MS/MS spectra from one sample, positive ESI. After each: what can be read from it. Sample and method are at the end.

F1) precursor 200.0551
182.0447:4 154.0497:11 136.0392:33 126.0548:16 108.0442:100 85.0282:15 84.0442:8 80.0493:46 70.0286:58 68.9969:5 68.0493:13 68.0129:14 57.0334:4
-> Likely formula C8H9NO5 ([M+H]+, ion C8H10NO5+). Retention time: 1.7 min.
Candidates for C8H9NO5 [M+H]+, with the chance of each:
Clavulanic acid, O=C(O)C1C(=CCO)OC2CC(=O)N21 (0.36)
2-[6-(carboxymethyl)-2H-1,4-oxazin-3-yl]acetic acid, O=C(O)CC1=CN=C(CC(=O)O)CO1 (0.14)
2-(prop-2-ynoylamino)pentanedioic acid, C#CC(=O)NC(CCC(=O)O)C(=O)O (0.09)
O=CC=C1NC(CCC(=O)O)C(=O)O1 (0.07)
other (0.34)
Peak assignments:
182.0447: C8H8NO4+ loss of H2O
154.0497: C7H8NO3+ loss of CH2O2
136.0392: C7H6NO2+ loss of CH2O2 + H2O
126.0548: C6H8NO2+ loss of C2H2O3
108.0442: C6H6NO+ loss of C2H4O4
85.0282: C4H5O2+
84.0442: C4H6NO+
80.0493: C5H6N+
70.0286: C3H4NO+
68.9969: C3HO2+
68.0493: C4H6N+
68.0129: C3H2NO+

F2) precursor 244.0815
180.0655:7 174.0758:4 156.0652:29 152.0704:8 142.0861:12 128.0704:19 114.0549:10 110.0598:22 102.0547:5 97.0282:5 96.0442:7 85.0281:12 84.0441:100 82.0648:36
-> Ion formula C10H14NO6+; adduct and structure open. Likely class: Carboxylic acids and derivatives. Retention time: 1.8 min.
Candidates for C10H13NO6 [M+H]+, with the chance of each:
2-(2,6-dioxopiperidin-1-yl)pentanedioic acid, O=C(O)CCC(C(=O)O)N1C(=O)CCCC1=O (0.11)
other (0.89)
Peak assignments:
180.0655: C9H10NO3+ loss of CH2O2 + H2O
156.0652: C7H10NO3+ loss of C3H4O3
152.0704: C8H10NO2+ loss of C2H4O4
142.0861: C7H12NO2+
128.0704: C6H10NO2+
114.0549: C5H8NO2+
110.0598: C6H8NO+
102.0547: C4H8NO2+
97.0282: C5H5O2+
96.0442: C5H6NO+
85.0281: C4H5O2+
84.0441: C4H6NO+
82.0648: C5H8N+

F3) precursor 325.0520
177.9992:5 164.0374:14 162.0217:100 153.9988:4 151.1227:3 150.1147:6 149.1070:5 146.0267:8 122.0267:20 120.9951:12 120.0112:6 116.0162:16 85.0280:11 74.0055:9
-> [M+H]+ of N,N'-Diacetyl-L-cystine (C10H16N2O6S2); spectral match. CC(=O)NC(CSSCC(NC(C)=O)C(=O)O)C(=O)O. Compound class: Organic acids and derivatives / Carboxylic acids and derivatives. Retention time: 1.8 min.
Peak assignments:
177.9992: C5H8NO2S2+
164.0374: C5H10NO3S+ (piece *SCC(NC(C)=O)C(=O)O)
162.0217: C5H8NO3S+ (piece *SCC(NC(C)=O)C(=O)O)
153.9988: C3H8NO2S2+
146.0267: C5H8NO2S+
122.0267: C3H8NO2S+
120.9951: C3H5O3S+
120.0112: C3H6NO2S+
116.0162: C4H6NOS+
74.0055: C2H4NS+

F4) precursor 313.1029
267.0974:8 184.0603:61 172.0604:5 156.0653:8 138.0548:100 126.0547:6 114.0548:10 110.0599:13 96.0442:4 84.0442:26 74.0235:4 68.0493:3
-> Ion formula C13H17N2O7+; adduct and structure open. Likely class: Carboxylic acids and derivatives. Retention time: 1.8 min.
Peak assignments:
267.0974: C12H15N2O5+ loss of CH2O2
184.0603: C8H10NO4+
172.0604: C7H10NO4+
156.0653: C7H10NO3+
138.0548: C7H8NO2+
126.0547: C6H8NO2+
114.0548: C5H8NO2+
110.0599: C6H8NO+
84.0442: C4H6NO+
74.0235: C2H4NO2+

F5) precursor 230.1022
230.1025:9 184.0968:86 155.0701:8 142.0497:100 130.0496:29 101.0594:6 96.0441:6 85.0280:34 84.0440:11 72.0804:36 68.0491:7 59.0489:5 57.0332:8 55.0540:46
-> Ion formula C10H16NO5+; adduct and structure open. May be an in-source fragment. Retention time: 1.9 min.
Peak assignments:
230.1025: precursor
184.0968: C9H14NO3+ loss of CH2O2
155.0701: C8H11O3+ loss of C2H5NO2
142.0497: C6H8NO3+ loss of C4H8O2
130.0496: C5H8NO3+
101.0594: C5H9O2+
96.0441: C5H6NO+
85.0280: C4H5O2+
84.0440: C4H6NO+
72.0804: C4H10N+
68.0491: C4H6N+
59.0489: C3H7O+
57.0332: C3H5O+
55.0540: C4H7+

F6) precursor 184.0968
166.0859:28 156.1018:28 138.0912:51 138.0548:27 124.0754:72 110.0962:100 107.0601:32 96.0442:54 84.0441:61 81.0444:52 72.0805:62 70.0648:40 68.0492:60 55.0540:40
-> Ion formula C9H14NO3+; adduct and structure open. Retention time: 1.9 min.
Peak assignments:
166.0859: C9H12NO2+ loss of H2O
156.1018: C8H14NO2+ loss of CO
138.0912: C8H12NO+ loss of CH2O2
138.0548: C7H8NO2+ loss of C2H6O
124.0754: C7H10NO+ loss of C2H4O2
110.0962: C7H12N+ loss of C2H2O3
96.0442: C5H6NO+ loss of C4H8O2
84.0441: C4H6NO+
72.0805: C4H10N+
70.0648: C4H8N+
68.0492: C4H6N+
55.0540: C4H7+

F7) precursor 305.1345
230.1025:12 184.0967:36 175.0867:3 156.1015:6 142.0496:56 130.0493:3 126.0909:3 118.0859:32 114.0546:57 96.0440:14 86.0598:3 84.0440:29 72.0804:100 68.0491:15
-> Likely formula C12H20N2O7 ([M+H]+, ion C12H21N2O7+). Likely class: Carboxylic acids and derivatives. Retention time: 1.9 min.
Candidates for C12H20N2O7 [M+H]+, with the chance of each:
CC(C)C(NC(=O)CCC(NCC(=O)O)C(=O)O)C(=O)O (in silico) (0.09)
CC(C)C(NC(=O)CNC(CCC(=O)O)C(=O)O)C(=O)O (0.04)
other (0.87)
Peak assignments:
230.1025: C10H16NO5+ loss of C2H5NO2
184.0967: C9H14NO3+
156.1015: C8H14NO2+
142.0496: C6H8NO3+
118.0859: C5H12NO2+
114.0546: C5H8NO2+
96.0440: C5H6NO+
84.0440: C4H6NO+
72.0804: C4H10N+
68.0491: C4H6N+

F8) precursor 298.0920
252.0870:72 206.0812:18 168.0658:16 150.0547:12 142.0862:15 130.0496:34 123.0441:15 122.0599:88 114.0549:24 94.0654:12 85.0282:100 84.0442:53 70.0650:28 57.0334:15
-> Likely formula C13H15NO7 ([M+H]+, ion C13H16NO7+). Likely class: Carboxylic acids and derivatives. Retention time: 1.9 min.
Candidates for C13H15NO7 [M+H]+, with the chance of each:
O=C(O)CCC(C(=O)O)n1c(O)c2c(c1O)C1CCC2O1 (in silico) (0.22)
other (0.78)
Peak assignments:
252.0870: C12H14NO5+ loss of CH2O2
206.0812: C11H12NO3+ loss of C2H4O4
168.0658: C8H10NO3+
150.0547: C8H8NO2+
142.0862: C7H12NO2+
130.0496: C5H8NO3+
123.0441: C7H7O2+
122.0599: C7H8NO+
114.0549: C5H8NO2+
94.0654: C6H8N+
85.0282: C4H5O2+
84.0442: C4H6NO+
70.0650: C4H8N+
57.0334: C3H5O+

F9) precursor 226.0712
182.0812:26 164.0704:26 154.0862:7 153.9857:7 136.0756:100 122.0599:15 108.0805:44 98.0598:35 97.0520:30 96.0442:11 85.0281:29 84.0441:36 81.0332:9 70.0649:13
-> Best ion formula, uncertain: C10H12NO5+. Retention time: 1.9 min.
Peak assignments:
182.0812: C9H12NO3+ loss of CO2
164.0704: C9H10NO2+ loss of CH2O3
154.0862: C8H12NO2+ loss of C2O3
136.0756: C8H10NO+ loss of C2H2O4
122.0599: C7H8NO+
108.0805: C7H10N+
98.0598: C5H8NO+
96.0442: C5H6NO+
85.0281: C4H5O2+
84.0441: C4H6NO+
81.0332: C5H5O+
70.0649: C4H8N+

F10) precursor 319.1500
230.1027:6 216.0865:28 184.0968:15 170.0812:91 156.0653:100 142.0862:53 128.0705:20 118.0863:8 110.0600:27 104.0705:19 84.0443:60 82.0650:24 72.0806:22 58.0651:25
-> Likely formula C13H22N2O7 ([M+H]+, ion C13H23N2O7+). Likely class: Carboxylic acids and derivatives. Retention time: 1.9 min.
Peak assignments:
230.1027: C10H16NO5+ loss of C3H7NO2
216.0865: C9H14NO5+
184.0968: C9H14NO3+
170.0812: C8H12NO3+
156.0653: C7H10NO3+
142.0862: C7H12NO2+
128.0705: C6H10NO2+
118.0863: C5H12NO2+
110.0600: C6H8NO+
104.0705: C4H10NO2+
84.0443: C4H6NO+
82.0650: C5H8N+
72.0806: C4H10N+
58.0651: C3H8N+

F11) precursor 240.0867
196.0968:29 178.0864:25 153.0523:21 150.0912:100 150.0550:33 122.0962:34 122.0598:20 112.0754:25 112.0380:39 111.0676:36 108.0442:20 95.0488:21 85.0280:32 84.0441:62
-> Ion formula C11H14NO5+; adduct and structure open. Retention time: 1.9 min.
Peak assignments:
196.0968: C10H14NO3+ loss of CO2
178.0864: C10H12NO2+ loss of CH2O3
150.0912: C9H12NO+ loss of C2H2O4
150.0550: C8H8NO2+ loss of C3H6O3
122.0962: C8H12N+
122.0598: C7H8NO+
112.0754: C6H10NO+
108.0442: C6H6NO+
95.0488: C6H7O+
85.0280: C4H5O2+
84.0441: C4H6NO+

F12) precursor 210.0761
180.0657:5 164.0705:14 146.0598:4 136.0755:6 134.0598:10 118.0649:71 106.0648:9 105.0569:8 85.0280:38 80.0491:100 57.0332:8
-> Ion formula C10H12NO4+; adduct and structure open. Retention time: 1.9 min.
Peak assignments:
180.0657: C9H10NO3+ loss of CH2O
164.0705: C9H10NO2+ loss of CH2O2
136.0755: C8H10NO+ loss of C2H2O3
134.0598: C8H8NO+ loss of C2H4O3
118.0649: C8H8N+ loss of C2H4O4
106.0648: C7H8N+
85.0280: C4H5O2+
80.0491: C5H6N+
57.0332: C3H5O+

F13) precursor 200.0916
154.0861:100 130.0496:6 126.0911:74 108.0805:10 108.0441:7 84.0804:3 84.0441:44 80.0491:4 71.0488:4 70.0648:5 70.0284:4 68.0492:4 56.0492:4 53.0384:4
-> Ion formula C9H14NO4+; adduct and structure open. Likely class: Carboxylic acids and derivatives. Retention time: 2.0 min.
Peak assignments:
154.0861: C8H12NO2+ loss of CH2O2
130.0496: C5H8NO3+ loss of C4H6O
126.0911: C7H12NO+ loss of C2H2O3
108.0805: C7H10N+ loss of C2H4O4
108.0441: C6H6NO+ loss of C3H8O3
84.0441: C4H6NO+
71.0488: C4H7O+
70.0648: C4H8N+

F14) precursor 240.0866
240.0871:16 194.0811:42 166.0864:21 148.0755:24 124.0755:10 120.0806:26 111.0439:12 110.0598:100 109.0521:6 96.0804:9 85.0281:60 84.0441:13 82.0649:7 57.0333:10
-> Ion formula C11H14NO5+; adduct and structure open. Retention time: 2.1 min.
Peak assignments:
240.0871: precursor
194.0811: C10H12NO3+ loss of CH2O2
166.0864: C9H12NO2+ loss of C2H2O3
148.0755: C9H10NO+ loss of C2H4O4
124.0755: C7H10NO+
120.0806: C8H10N+
111.0439: C6H7O2+
110.0598: C6H8NO+
96.0804: C6H10N+
85.0281: C4H5O2+
84.0441: C4H6NO+
82.0649: C5H8N+
57.0333: C3H5O+

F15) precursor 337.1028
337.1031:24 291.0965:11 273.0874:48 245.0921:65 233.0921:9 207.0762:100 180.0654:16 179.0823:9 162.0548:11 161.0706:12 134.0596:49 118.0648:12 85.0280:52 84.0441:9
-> Ion formula C15H17N2O7+; adduct and structure open. Likely class: Carboxylic acids and derivatives. Retention time: 2.1 min.
Peak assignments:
337.1031: precursor
291.0965: C14H15N2O5+ loss of CH2O2
273.0874: C14H13N2O4+ loss of CH2O2 + H2O
245.0921: C13H13N2O3+ loss of C2H4O4
233.0921: C12H13N2O3+
207.0762: C10H11N2O3+
180.0654: C9H10NO3+
162.0548: C9H8NO2+
161.0706: C9H9N2O+
134.0596: C8H8NO+
118.0648: C8H8N+
85.0280: C4H5O2+
84.0441: C4H6NO+

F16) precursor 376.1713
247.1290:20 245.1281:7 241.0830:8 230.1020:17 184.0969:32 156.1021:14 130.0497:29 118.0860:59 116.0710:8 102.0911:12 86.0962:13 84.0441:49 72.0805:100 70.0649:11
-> Likely formula C15H25N3O8 ([M+H]+, ion C15H26N3O8+). Likely class: Carboxylic acids and derivatives. Retention time: 2.1 min.
Candidates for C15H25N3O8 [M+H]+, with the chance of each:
CC(C)C(NC(=O)CCC(NC(=O)CCC(N)C(=O)O)C(=O)O)C(=O)O (in silico) (0.19)
other (0.81)
Peak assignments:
247.1290: C10H19N2O5+
245.1281: C14H17N2O2+
230.1020: C10H16NO5+
184.0969: C9H14NO3+
156.1021: C8H14NO2+
130.0497: C5H8NO3+
118.0860: C5H12NO2+
116.0710: C5H10NO2+
102.0911: C5H12NO+
86.0962: C5H12N+
84.0441: C4H6NO+
72.0805: C4H10N+
70.0649: C4H8N+

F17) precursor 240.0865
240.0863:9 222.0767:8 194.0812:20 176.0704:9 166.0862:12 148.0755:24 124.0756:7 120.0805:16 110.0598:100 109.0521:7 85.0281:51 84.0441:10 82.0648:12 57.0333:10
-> Ion formula C11H14NO5+; adduct and structure open. Retention time: 2.1 min.
Peak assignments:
240.0863: precursor
222.0767: C11H12NO4+ loss of H2O
194.0812: C10H12NO3+ loss of CH2O2
176.0704: C10H10NO2+ loss of CH2O2 + H2O
166.0862: C9H12NO2+ loss of C2H2O3
148.0755: C9H10NO+ loss of C2H4O4
124.0756: C7H10NO+
120.0805: C8H10N+
110.0598: C6H8NO+
85.0281: C4H5O2+
84.0441: C4H6NO+
82.0648: C5H8N+
57.0333: C3H5O+

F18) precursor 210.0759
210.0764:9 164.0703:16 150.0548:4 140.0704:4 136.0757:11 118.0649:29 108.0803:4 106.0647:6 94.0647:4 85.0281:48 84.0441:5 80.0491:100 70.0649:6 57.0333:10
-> Ion formula C10H12NO4+; adduct and structure open. Retention time: 2.2 min.
Peak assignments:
210.0764: precursor
164.0703: C9H10NO2+ loss of CH2O2
136.0757: C8H10NO+ loss of C2H2O3
118.0649: C8H8N+ loss of C2H4O4
106.0647: C7H8N+
94.0647: C6H8N+
85.0281: C4H5O2+
84.0441: C4H6NO+
80.0491: C5H6N+
70.0649: C4H8N+
57.0333: C3H5O+

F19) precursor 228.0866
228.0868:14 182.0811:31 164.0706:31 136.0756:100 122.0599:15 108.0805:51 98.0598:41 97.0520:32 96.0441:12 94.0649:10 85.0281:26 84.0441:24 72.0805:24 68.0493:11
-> Ion formula C10H14NO5+; adduct and structure open. Likely class: Carboxylic acids and derivatives. Retention time: 2.2 min.
Peak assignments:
228.0868: precursor
182.0811: C9H12NO3+ loss of CH2O2
164.0706: C9H10NO2+ loss of CH2O2 + H2O
136.0756: C8H10NO+ loss of C2H4O4
122.0599: C7H8NO+
108.0805: C7H10N+
98.0598: C5H8NO+
96.0441: C5H6NO+
94.0649: C6H8N+
85.0281: C4H5O2+
84.0441: C4H6NO+
72.0805: C4H10N+
68.0493: C4H6N+

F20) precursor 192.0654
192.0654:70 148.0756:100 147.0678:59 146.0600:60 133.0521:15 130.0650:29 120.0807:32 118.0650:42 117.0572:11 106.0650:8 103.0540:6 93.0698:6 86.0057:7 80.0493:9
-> Ion formula C10H10NO3+; adduct and structure open. Retention time: 2.2 min.
Peak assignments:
192.0654: precursor
148.0756: C9H10NO+ loss of CO2
147.0678: C9H9NO+•
146.0600: C9H8NO+ loss of CH2O2
133.0521: C8H7NO+•
130.0650: C9H8N+ loss of CH2O3
120.0807: C8H10N+ loss of C2O3
118.0650: C8H8N+ loss of C2H2O3
117.0572: C8H7N+•
106.0650: C7H8N+ loss of C3H2O3
103.0540: C8H7+ loss of C2H3NO3
93.0698: C7H9+ loss of C3HNO3
80.0493: C5H6N+

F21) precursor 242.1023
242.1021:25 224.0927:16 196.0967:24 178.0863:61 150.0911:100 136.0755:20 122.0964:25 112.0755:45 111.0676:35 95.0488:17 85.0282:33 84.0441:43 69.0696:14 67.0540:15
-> Ion formula C11H16NO5+; adduct and structure open. Likely class: Carboxylic acids and derivatives. Retention time: 2.2 min.
Peak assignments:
242.1021: precursor
196.0967: C10H14NO3+ loss of CH2O2
178.0863: C10H12NO2+ loss of CH2O2 + H2O
150.0911: C9H12NO+ loss of C2H4O4
136.0755: C8H10NO+
122.0964: C8H12N+
112.0755: C6H10NO+
95.0488: C6H7O+
85.0282: C4H5O2+
84.0441: C4H6NO+
69.0696: C5H9+
67.0540: C5H7+

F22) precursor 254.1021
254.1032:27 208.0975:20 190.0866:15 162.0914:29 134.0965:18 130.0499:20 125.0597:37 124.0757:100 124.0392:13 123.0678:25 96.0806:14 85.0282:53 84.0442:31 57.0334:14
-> Ion formula C12H16NO5+; adduct and structure open. Retention time: 2.2 min.
Peak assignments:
254.1032: precursor
208.0975: C11H14NO3+ loss of CH2O2
190.0866: C11H12NO2+ loss of CH2O2 + H2O
162.0914: C10H12NO+ loss of C2H4O4
134.0965: C9H12N+
130.0499: C5H8NO3+
125.0597: C7H9O2+
124.0757: C7H10NO+
124.0392: C6H6NO2+
123.0678: C7H9NO+•
96.0806: C6H10N+
85.0282: C4H5O2+
84.0442: C4H6NO+
57.0334: C3H5O+

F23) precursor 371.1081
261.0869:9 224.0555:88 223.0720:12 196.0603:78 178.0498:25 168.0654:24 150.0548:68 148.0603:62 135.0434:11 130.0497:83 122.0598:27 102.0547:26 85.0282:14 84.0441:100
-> Level 4: C15H18N2O9 | [M+H]+. Retention time: 2.2 min.
Peak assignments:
261.0869: C13H13N2O4+
224.0555: C10H10NO5+
196.0603: C9H10NO4+
178.0498: C9H8NO3+
168.0654: C8H10NO3+
150.0548: C8H8NO2+
148.0603: C5H10NO4+
135.0434: C8H7O2+
130.0497: C5H8NO3+
122.0598: C7H8NO+
102.0547: C4H8NO2+
85.0282: C4H5O2+
84.0441: C4H6NO+

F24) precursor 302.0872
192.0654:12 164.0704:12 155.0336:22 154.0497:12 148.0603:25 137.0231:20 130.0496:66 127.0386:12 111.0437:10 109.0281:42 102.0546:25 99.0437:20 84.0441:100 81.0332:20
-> Ion formula C12H16NO8+; adduct and structure open. Likely class: Carboxylic acids and derivatives. Retention time: 2.3 min.
Peak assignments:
192.0654: C10H10NO3+
164.0704: C9H10NO2+
155.0336: C7H7O4+
154.0497: C7H8NO3+
148.0603: C5H10NO4+
137.0231: C7H5O3+
130.0496: C5H8NO3+
127.0386: C6H7O3+
111.0437: C6H7O2+
109.0281: C6H5O2+
102.0546: C4H8NO2+
99.0437: C5H7O2+
84.0441: C4H6NO+
81.0332: C5H5O+

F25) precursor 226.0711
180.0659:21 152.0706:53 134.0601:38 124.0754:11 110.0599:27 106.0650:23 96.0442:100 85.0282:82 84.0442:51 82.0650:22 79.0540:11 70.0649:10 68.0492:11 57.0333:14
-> Ion formula C10H12NO5+; adduct and structure open. Retention time: 2.3 min.
Peak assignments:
180.0659: C9H10NO3+ loss of CH2O2
152.0706: C8H10NO2+ loss of C2H2O3
134.0601: C8H8NO+ loss of C2H4O4
124.0754: C7H10NO+
110.0599: C6H8NO+
106.0650: C7H8N+
96.0442: C5H6NO+
85.0282: C4H5O2+
84.0442: C4H6NO+
82.0650: C5H8N+
79.0540: C6H7+
70.0649: C4H8N+
68.0492: C4H6N+
57.0333: C3H5O+

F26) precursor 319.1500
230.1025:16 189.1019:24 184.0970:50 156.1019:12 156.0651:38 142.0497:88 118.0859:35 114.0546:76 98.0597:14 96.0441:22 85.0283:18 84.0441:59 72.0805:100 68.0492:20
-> Likely formula C13H22N2O7 ([M+H]+, ion C13H23N2O7+). Likely class: Carboxylic acids and derivatives. Retention time: 2.3 min.
Peak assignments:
230.1025: C10H16NO5+ loss of C3H7NO2
189.1019: C11H13N2O+
184.0970: C9H14NO3+
156.1019: C8H14NO2+
156.0651: C7H10NO3+
142.0497: C6H8NO3+
118.0859: C5H12NO2+
114.0546: C5H8NO2+
98.0597: C5H8NO+
96.0441: C5H6NO+
85.0283: C4H5O2+
84.0441: C4H6NO+
72.0805: C4H10N+
68.0492: C4H6N+

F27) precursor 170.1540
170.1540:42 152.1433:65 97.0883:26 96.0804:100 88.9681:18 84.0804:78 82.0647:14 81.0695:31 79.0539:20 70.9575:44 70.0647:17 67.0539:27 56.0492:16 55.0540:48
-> Likely formula C10H19NO ([M+H]+, ion C10H20NO+). Retention time: 2.3 min.
Candidates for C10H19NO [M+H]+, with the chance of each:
Lupinine, OCC1CCCN2CCCCC12 (0.14)
other (0.86)
Peak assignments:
170.1540: precursor
152.1433: C10H18N+ loss of H2O
96.0804: C6H10N+ loss of C4H10O
84.0804: C5H10N+ loss of C5H10O
82.0647: C5H8N+ loss of C5H12O
81.0695: C6H9+ loss of C4H11NO
79.0539: C6H7+ loss of C4H13NO
70.0647: C4H8N+
67.0539: C5H7+
56.0492: C3H6N+
55.0540: C4H7+

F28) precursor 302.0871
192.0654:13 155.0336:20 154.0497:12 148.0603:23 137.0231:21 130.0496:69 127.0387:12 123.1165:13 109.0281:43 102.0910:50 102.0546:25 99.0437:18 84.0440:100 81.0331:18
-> Ion formula C12H16NO8+; adduct and structure open. Likely class: Carboxylic acids and derivatives. Retention time: 2.4 min.
Peak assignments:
192.0654: C10H10NO3+
155.0336: C7H7O4+
154.0497: C7H8NO3+
148.0603: C5H10NO4+
137.0231: C7H5O3+
130.0496: C5H8NO3+
127.0387: C6H7O3+
123.1165: C9H15+
109.0281: C6H5O2+
102.0910: C5H12NO+
102.0546: C4H8NO2+
99.0437: C5H7O2+
84.0440: C4H6NO+
81.0331: C5H5O+

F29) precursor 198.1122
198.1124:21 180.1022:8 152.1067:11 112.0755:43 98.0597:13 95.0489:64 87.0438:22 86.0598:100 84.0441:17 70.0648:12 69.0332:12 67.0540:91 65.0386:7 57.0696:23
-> Ion formula C10H16NO3+; adduct and structure open. Retention time: 2.4 min.
Peak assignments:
198.1124: precursor
180.1022: C10H14NO2+ loss of H2O
152.1067: C9H14NO+ loss of CH2O2
112.0755: C6H10NO+ loss of C4H6O2
98.0597: C5H8NO+
95.0489: C6H7O+
87.0438: C4H7O2+
86.0598: C4H8NO+
84.0441: C4H6NO+
70.0648: C4H8N+
69.0332: C4H5O+
67.0540: C5H7+
65.0386: C5H5+
57.0696: C4H9+

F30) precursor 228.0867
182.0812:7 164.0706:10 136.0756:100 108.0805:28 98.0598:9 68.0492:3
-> Ion formula C10H14NO5+; adduct and structure open. Likely class: Carboxylic acids and derivatives. Retention time: 2.4 min.
Peak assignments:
182.0812: C9H12NO3+ loss of CH2O2
164.0706: C9H10NO2+ loss of CH2O2 + H2O
136.0756: C8H10NO+ loss of C2H4O4
108.0805: C7H10N+
98.0598: C5H8NO+

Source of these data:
Organism or sample type: Amycolatopsis japonicum
Instrument: Orbitrap ID-X
Preparation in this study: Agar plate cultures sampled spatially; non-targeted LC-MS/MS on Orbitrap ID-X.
Setting: agar plate
Data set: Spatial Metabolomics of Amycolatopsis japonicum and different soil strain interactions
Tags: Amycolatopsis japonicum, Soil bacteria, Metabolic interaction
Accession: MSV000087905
